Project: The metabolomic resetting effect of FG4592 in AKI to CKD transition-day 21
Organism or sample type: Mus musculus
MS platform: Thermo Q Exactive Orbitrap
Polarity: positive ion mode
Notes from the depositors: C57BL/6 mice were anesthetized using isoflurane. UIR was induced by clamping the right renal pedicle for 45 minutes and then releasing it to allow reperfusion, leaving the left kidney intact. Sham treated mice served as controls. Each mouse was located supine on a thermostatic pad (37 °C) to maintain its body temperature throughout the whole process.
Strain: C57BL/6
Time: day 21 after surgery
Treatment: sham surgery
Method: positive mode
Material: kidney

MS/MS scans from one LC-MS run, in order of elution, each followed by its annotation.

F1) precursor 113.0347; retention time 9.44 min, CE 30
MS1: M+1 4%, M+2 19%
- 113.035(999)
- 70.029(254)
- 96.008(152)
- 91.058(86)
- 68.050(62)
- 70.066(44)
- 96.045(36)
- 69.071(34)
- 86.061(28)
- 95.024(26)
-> C4H5N2O2+; most likely C4H4N2O2 as [M+H]+. No structure assigned.
Peak assignments: 113.035 C4H5N2O2+ precursor; 96.008 C4H2NO2+; 95.024 C4H3N2O+; 70.029 C3H4NO+
Structure candidates for C4H4N2O2 [M+H]+, most likely first: Uracil, O=c1cc[nH]c(=O)[nH]1 (0.28); other (0.72)

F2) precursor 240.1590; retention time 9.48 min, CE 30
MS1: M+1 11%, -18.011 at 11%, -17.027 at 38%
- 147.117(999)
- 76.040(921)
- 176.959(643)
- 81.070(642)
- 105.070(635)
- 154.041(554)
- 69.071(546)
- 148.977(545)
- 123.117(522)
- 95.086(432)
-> C13H22NO3+; most likely C13H21NO3 as [M+H]+. No structure assigned. Class: Carboxylic acids and derivatives.
Peak assignments: 147.117 C11H15+; 123.117 C9H15+; 105.070 C8H9+; 95.086 C7H11+; 81.070 C6H9+; 76.040 C2H6NO2+; 69.071 C5H9+
Structure candidates for C13H21NO3 [M+H]+, most likely first: CC(C)=CCCC(C)=CCC(=O)NCC(=O)O (in silico) (0.10); other (0.90)

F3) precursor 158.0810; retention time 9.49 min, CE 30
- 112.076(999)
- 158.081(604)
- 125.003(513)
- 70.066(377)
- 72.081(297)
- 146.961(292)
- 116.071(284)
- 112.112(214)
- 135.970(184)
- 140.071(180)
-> The ion is C7H12NO3+.
Peak assignments: 158.081 C7H12NO3+ precursor; 140.071 C7H10NO2+; 116.071 C5H10NO2+; 112.076 C6H10NO+; 72.081 C4H10N+; 70.066 C4H8N+
Structure candidates for C7H11NO3 [M+H]+, most likely first: N-acetylproline, CC(=O)N1CCCC1C(=O)O (0.06); 2-[[(E)-pent-2-enoyl]amino]acetic acid, CCC=CC(=O)NCC(=O)O (in silico) (0.05); other (0.89)

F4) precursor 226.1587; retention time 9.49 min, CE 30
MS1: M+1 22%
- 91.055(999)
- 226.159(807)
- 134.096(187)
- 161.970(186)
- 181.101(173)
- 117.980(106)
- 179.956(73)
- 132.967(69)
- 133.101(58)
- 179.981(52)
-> The ion is C16H20N+.
Peak assignments: 226.159 C16H20N+ precursor; 181.101 C14H13+; 134.096 C9H12N+; 133.101 C10H13+; 91.055 C7H7+

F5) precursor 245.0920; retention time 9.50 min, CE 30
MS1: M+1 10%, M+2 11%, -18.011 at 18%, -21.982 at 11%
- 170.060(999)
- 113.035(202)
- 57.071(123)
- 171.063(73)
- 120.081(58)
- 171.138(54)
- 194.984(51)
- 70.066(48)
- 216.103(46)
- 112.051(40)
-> C13H13N2O3+; most likely C13H12N2O3 as [M+H]+. No structure assigned. Class: Carboxylic acids and derivatives.
Peak assignments: 170.060 C11H8NO+; 120.081 C8H10N+; 113.035 C4H5N2O2+; 70.066 C4H8N+
Structure candidates for C13H12N2O3 [M+H]+, most likely first: 2-[3-(1H-indol-2-yl)prop-2-enoylamino]acetic acid, O=C(O)CNC(=O)C=Cc1cc2ccccc2[nH]1 (0.29); Indolyl-3-acryloylglycine, O=C(O)CNC(=O)C=Cc1c[nH]c2ccccc12 (0.22); other (0.49)

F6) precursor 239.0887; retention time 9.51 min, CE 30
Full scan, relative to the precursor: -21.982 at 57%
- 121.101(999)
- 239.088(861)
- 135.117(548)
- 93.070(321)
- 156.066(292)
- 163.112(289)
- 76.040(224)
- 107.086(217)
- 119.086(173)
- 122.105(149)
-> The ion is C10H16NaO5+. This ion alone may not settle the call.
Peak assignments: 239.088 C10H16NaO5+ precursor; 121.101 C9H13+; 119.086 C9H11+; 107.086 C8H11+; 93.070 C7H9+

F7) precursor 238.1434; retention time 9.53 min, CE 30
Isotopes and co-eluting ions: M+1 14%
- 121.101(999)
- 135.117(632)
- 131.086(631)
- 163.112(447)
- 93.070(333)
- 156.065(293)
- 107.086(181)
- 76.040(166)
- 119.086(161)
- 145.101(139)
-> The ion is C13H20NO3+. Class: Carboxylic acids and derivatives.
Peak assignments: 163.112 C11H15O+; 156.065 C7H10NO3+; 145.101 C11H13+; 135.117 C10H15+; 131.086 C10H11+; 121.101 C9H13+; 119.086 C9H11+; 107.086 C8H11+; 93.070 C7H9+; 76.040 C2H6NO2+

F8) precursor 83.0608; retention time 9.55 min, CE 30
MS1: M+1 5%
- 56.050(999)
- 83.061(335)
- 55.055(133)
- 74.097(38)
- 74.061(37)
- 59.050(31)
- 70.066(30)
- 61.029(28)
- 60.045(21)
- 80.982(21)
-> Not annotated.
